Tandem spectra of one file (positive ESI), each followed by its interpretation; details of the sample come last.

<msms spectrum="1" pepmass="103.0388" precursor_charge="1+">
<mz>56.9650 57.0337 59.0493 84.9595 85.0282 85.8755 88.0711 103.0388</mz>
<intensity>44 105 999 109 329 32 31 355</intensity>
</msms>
The ion is C4H7O3+. Observed at 588 s.
Peaks:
  57.0337 = C3H5O+ (CH2O2 lost)
  59.0493 = C3H7O+ (CO2 lost)
  85.0282 = C4H5O2+ (H2O lost)
  103.0388 = C4H7O3+ precursor

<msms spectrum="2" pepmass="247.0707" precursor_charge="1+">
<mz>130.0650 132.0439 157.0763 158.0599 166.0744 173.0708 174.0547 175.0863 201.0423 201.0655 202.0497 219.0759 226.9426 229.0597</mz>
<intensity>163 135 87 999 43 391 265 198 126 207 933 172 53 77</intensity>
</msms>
Ion C12H11N2O4+, likely [M+H]+ of C12H10N2O4; structure open. Observed at 599 s.
Peaks:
  130.0650 = C9H8N+ (C3H3NO4 lost)
  132.0439 = C8H6NO+ (C4H5NO3 lost)
  157.0763 = C10H9N2+ (C2H2O4 lost)
  158.0599 = C10H8NO+ (C2H3NO3 lost)
  173.0708 = C10H9N2O+ (C2H2O3 lost)
  174.0547 = C10H8NO2+ (C2H3NO2 lost)
  175.0863 = C10H11N2O+ (C2O3 lost)
  201.0423 = C11H7NO3+•
  201.0655 = C11H9N2O2+ (CH2O2 lost)
  202.0497 = C11H8NO3+ (CH3NO lost)
  219.0759 = C11H11N2O3+ (CO lost)
  229.0597 = C12H9N2O3+ (H2O lost)
Ranked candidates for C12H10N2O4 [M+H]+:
  O=C1NC2(C(=O)O)CCC(=O)N2c2ccccc21 (15%)
  not listed (85%)

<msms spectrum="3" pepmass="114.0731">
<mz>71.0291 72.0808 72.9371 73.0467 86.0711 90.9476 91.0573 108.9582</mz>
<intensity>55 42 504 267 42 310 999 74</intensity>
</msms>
Unassigned. Observed at 613 s.

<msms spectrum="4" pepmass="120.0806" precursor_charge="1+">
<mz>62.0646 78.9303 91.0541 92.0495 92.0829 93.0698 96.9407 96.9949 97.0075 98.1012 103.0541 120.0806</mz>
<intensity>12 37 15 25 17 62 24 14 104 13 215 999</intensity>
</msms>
The ion is C8H10N+. Observed at 590 s.
Peaks:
  91.0541 = C7H7+ (CH3N lost)
  92.0495 = C6H6N+ (C2H4 lost)
  93.0698 = C7H9+ (HCN lost)
  103.0541 = C8H7+ (NH3 lost)
  120.0806 = C8H10N+ precursor

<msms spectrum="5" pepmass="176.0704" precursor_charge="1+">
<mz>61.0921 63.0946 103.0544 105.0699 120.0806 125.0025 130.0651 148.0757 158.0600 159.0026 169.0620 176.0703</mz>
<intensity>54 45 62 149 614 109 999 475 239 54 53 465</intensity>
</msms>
Ion C10H10NO2+, likely [M+H]+ of C10H9NO2; structure open. Observed at 617 s.
Peaks:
  103.0544 = C8H7+ (C2H3NO2 lost)
  105.0699 = C8H9+ (C2HNO2 lost)
  120.0806 = C8H10N+ (C2O2 lost)
  130.0651 = C9H8N+ (CH2O2 lost)
  148.0757 = C9H10NO+ (CO lost)
  158.0600 = C10H8NO+ (H2O lost)
  176.0703 = C10H10NO2+ precursor

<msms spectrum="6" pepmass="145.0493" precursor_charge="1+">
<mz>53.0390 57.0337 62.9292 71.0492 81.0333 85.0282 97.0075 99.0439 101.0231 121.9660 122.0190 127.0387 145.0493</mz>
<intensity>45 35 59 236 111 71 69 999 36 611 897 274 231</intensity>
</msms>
The ion is C6H9O4+. Observed at 586 s.
Peaks:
  53.0390 = C4H5+ (C2H4O4 lost)
  71.0492 = C4H7O+ (C2H2O3 lost)
  81.0333 = C5H5O+ (CH2O2 + H2O lost)
  85.0282 = C4H5O2+ (C2H4O2 lost)
  99.0439 = C5H7O2+ (CH2O2 lost)
  127.0387 = C6H7O3+ (H2O lost)
  145.0493 = C6H9O4+ precursor

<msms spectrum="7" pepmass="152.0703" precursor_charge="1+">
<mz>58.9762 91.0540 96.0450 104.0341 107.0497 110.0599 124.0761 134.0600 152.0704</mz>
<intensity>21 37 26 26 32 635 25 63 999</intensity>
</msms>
The ion is C8H10NO2+. Observed at 602 s.
Peaks:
  91.0540 = C7H7+ (CH3NO2 lost)
  96.0450 = C5H6NO+ (C3H4O lost)
  107.0497 = C7H7O+ (CH3NO lost)
  110.0599 = C6H8NO+ (C2H2O lost)
  134.0600 = C8H8NO+ (H2O lost)
  152.0704 = C8H10NO2+ precursor

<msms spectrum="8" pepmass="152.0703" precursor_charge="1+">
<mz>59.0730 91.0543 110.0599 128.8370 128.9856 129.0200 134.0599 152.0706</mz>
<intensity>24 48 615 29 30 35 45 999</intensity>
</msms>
The ion is C8H10NO2+. Observed at 596 s.
Peaks:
  91.0543 = C7H7+ (CH3NO2 lost)
  110.0599 = C6H8NO+ (C2H2O lost)
  134.0599 = C8H8NO+ (H2O lost)
  152.0706 = C8H10NO2+ precursor

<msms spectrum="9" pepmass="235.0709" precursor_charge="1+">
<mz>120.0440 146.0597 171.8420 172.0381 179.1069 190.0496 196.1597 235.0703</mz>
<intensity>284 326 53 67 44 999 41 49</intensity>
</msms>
The ion is C11H11N2O4+. Observed at 564 s.
Peaks:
  120.0440 = C7H6NO+ (C4H5NO3 lost)
  146.0597 = C9H8NO+ (C2H3NO3 lost)
  172.0381 = C10H6NO2+ (CH5NO2 lost)
  190.0496 = C10H8NO3+ (CH3NO lost)
  235.0703 = C11H11N2O4+ precursor
Ranked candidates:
  2-[(2-aminobenzoyl)amino]butanedioic acid, Nc1ccccc1C(=O)NC(CC(=O)O)C(=O)O as [M+H-H2O]+ (14%)
  O=C(O)CC1NC(=O)c2ccccc2NC1=O as [M+H]+ (3%)
  not listed (83%)

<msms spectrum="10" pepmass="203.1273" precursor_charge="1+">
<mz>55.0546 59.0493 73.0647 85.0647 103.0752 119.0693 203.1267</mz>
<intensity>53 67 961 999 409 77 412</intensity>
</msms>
The ion is C10H19O4+. Observed at 561 s.
Peaks:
  55.0546 = C4H7+ (C6H12O4 lost)
  59.0493 = C3H7O+ (C7H12O3 lost)
  73.0647 = C4H9O+ (C6H10O3 lost)
  85.0647 = C5H9O+ (C5H10O3 lost)
  103.0752 = C5H11O2+ (C5H8O2 lost)
  119.0693 = C5H11O3+ (C5H8O lost)
  203.1267 = C10H19O4+ precursor
Ranked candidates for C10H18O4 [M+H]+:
  1,4-Butanediol diglycidyl ether, C(CCOCC1CO1)COCC1CO1 (18%)
  not listed (82%)

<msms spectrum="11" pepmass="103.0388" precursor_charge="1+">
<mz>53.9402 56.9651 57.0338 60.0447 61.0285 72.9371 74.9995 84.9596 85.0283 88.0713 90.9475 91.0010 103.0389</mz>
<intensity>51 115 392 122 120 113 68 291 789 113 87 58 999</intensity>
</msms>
Ion C4H7O3+, likely [M+H]+ of C4H6O3; structure open. Observed at 536 s.
Peaks:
  57.0338 = C3H5O+ (CH2O2 lost)
  61.0285 = C2H5O2+ (C2H2O lost)
  85.0283 = C4H5O2+ (H2O lost)
  103.0389 = C4H7O3+ precursor
Ranked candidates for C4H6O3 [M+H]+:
  Acetoacetic acid, CC(=O)CC(=O)O (9%)
  O=C1CC(O)CO1 (6%)
  3,4-dihydroxybut-3-en-2-one, CC(=O)C(O)=CO (5%)
  not listed (80%)

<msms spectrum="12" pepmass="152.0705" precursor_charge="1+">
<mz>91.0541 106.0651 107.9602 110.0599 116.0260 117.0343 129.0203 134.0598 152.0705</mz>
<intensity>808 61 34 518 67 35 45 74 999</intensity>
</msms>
The ion is C8H10NO2+. Observed at 548 s.
Peaks:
  91.0541 = C7H7+ (CH3NO2 lost)
  106.0651 = C7H8N+ (CH2O2 lost)
  110.0599 = C6H8NO+ (C2H2O lost)
  134.0598 = C8H8NO+ (H2O lost)
  152.0705 = C8H10NO2+ precursor

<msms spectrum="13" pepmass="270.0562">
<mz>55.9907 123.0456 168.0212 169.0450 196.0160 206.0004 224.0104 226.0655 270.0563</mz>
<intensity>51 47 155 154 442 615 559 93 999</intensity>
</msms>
Unknown. Observed at 596 s.

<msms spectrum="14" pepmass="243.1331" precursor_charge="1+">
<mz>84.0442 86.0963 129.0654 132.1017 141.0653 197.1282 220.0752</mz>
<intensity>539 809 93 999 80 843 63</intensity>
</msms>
Ion C11H19N2O4+, likely [M+H]+ of C11H18N2O4; structure open. Class: Carboxylic acids and derivatives. Observed at 569 s.
Peaks:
  84.0442 = C4H6NO+ (C7H13NO3 lost)
  86.0963 = C5H12N+ (C6H7NO4 lost)
  129.0654 = C5H9N2O2+ (C6H10O2 lost)
  132.1017 = C6H14NO2+ (C5H5NO2 lost)
  141.0653 = C6H9N2O2+ (C5H10O2 lost)
  197.1282 = C10H17N2O2+ (CH2O2 lost)
Ranked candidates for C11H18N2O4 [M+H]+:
  3-(5-butan-2-yl-3,6-dioxopiperazin-2-yl)propanoic acid, CCC(C)C1NC(=O)C(CCC(=O)O)NC1=O (5%)
  PyroglutamylIsoleucine, CCC(C)C(NC(=O)C1CCC(=O)N1)C(=O)O (5%)
  Pyroglutamylleucine, CC(C)CC(NC(=O)C1CCC(=O)N1)C(=O)O (5%)
  not listed (85%)

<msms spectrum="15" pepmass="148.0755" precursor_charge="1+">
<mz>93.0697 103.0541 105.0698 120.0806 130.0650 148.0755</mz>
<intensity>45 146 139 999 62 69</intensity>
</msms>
The ion is C9H10NO+. Observed at 617 s.
Peaks:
  93.0697 = C7H9+ (C2HNO lost)
  103.0541 = C8H7+ (CH3NO lost)
  105.0698 = C8H9+ (HNCO lost)
  120.0806 = C8H10N+ (CO lost)
  130.0650 = C9H8N+ (H2O lost)
  148.0755 = C9H10NO+ precursor

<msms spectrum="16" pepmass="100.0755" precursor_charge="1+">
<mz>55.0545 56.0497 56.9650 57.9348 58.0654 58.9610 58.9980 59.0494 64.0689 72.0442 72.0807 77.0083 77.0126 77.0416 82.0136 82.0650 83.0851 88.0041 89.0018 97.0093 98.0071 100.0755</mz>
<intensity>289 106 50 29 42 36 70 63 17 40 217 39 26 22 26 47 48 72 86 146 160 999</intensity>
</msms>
The ion is C5H10NO+. Observed at 576 s.
Peaks:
  55.0545 = C4H7+ (CH3NO lost)
  56.0497 = C3H6N+ (C2H4O lost)
  58.0654 = C3H8N+ (C2H2O lost)
  59.0494 = C3H7O+ (C2H3N lost)
  72.0442 = C3H6NO+ (C2H4 lost)
  72.0807 = C4H10N+ (CO lost)
  82.0650 = C5H8N+ (H2O lost)
  100.0755 = C5H10NO+ precursor
Ranked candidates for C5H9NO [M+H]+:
  butan-2-one cyanohydrin, CCC(C)(O)C#N (18%)
  not listed (82%)

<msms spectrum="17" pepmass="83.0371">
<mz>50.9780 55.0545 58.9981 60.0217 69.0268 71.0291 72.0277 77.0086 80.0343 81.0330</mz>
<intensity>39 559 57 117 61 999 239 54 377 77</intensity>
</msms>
Unassigned. Observed at 600 s.

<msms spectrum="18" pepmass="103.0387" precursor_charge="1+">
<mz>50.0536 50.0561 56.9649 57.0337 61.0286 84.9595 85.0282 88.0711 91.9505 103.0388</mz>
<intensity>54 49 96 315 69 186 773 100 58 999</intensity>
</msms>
Ion C4H7O3+, likely [M+H]+ of C4H6O3; structure open. Observed at 571 s.
Peaks:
  57.0337 = C3H5O+ (CH2O2 lost)
  61.0286 = C2H5O2+ (C2H2O lost)
  85.0282 = C4H5O2+ (H2O lost)
  103.0388 = C4H7O3+ precursor
Ranked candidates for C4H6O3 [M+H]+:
  Acetoacetic acid, CC(=O)CC(=O)O (9%)
  O=C1CC(O)CO1 (6%)
  3,4-dihydroxybut-3-en-2-one, CC(=O)C(O)=CO (5%)
  not listed (80%)

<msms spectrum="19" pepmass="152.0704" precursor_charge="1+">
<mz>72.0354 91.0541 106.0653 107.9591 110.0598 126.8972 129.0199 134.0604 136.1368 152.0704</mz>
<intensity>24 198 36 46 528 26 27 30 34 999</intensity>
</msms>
The ion is C8H10NO2+. Observed at 561 s.
Peaks:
  91.0541 = C7H7+ (CH3NO2 lost)
  106.0653 = C7H8N+ (CH2O2 lost)
  110.0598 = C6H8NO+ (C2H2O lost)
  134.0604 = C8H8NO+ (H2O lost)
  152.0704 = C8H10NO2+ precursor

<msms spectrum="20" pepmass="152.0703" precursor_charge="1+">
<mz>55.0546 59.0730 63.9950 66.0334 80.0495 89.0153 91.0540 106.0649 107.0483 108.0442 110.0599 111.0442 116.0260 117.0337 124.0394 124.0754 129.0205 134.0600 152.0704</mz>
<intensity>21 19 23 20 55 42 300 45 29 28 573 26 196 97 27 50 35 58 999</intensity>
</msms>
The ion is C8H10NO2+. Observed at 555 s.
Peaks:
  80.0495 = C5H6N+ (C3H4O2 lost)
  91.0540 = C7H7+ (CH3NO2 lost)
  106.0649 = C7H8N+ (CH2O2 lost)
  107.0483 = C7H7O+ (CH3NO lost)
  108.0442 = C6H6NO+ (C2H4O lost)
  110.0599 = C6H8NO+ (C2H2O lost)
  111.0442 = C6H7O2+ (C2H3N lost)
  117.0337 = C8H5O+ (H2O + NH3 lost)
  124.0394 = C6H6NO2+ (C2H4 lost)
  124.0754 = C7H10NO+ (CO lost)
  134.0600 = C8H8NO+ (H2O lost)
  152.0704 = C8H10NO2+ precursor

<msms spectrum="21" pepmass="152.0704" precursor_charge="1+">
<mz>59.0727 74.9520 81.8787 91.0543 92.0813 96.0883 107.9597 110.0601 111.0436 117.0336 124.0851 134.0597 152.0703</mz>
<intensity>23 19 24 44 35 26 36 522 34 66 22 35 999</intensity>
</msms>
The ion is C8H10NO2+. Observed at 617 s.
Peaks:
  91.0543 = C7H7+ (CH3NO2 lost)
  110.0601 = C6H8NO+ (C2H2O lost)
  111.0436 = C6H7O2+ (C2H3N lost)
  117.0336 = C8H5O+ (H2O + NH3 lost)
  134.0597 = C8H8NO+ (H2O lost)
  152.0703 = C8H10NO2+ precursor

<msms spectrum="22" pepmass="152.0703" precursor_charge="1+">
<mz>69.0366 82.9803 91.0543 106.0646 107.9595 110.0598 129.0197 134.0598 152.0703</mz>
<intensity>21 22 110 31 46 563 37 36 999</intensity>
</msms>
The ion is C8H10NO2+. Observed at 568 s.
Peaks:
  91.0543 = C7H7+ (CH3NO2 lost)
  106.0646 = C7H8N+ (CH2O2 lost)
  110.0598 = C6H8NO+ (C2H2O lost)
  134.0598 = C8H8NO+ (H2O lost)
  152.0703 = C8H10NO2+ precursor

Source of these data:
Organism: Homo sapiens
Method: LC-MS/MS positive, data-dependent MS2 setting IE2
Material: serum (reference material SRM 971)
Project: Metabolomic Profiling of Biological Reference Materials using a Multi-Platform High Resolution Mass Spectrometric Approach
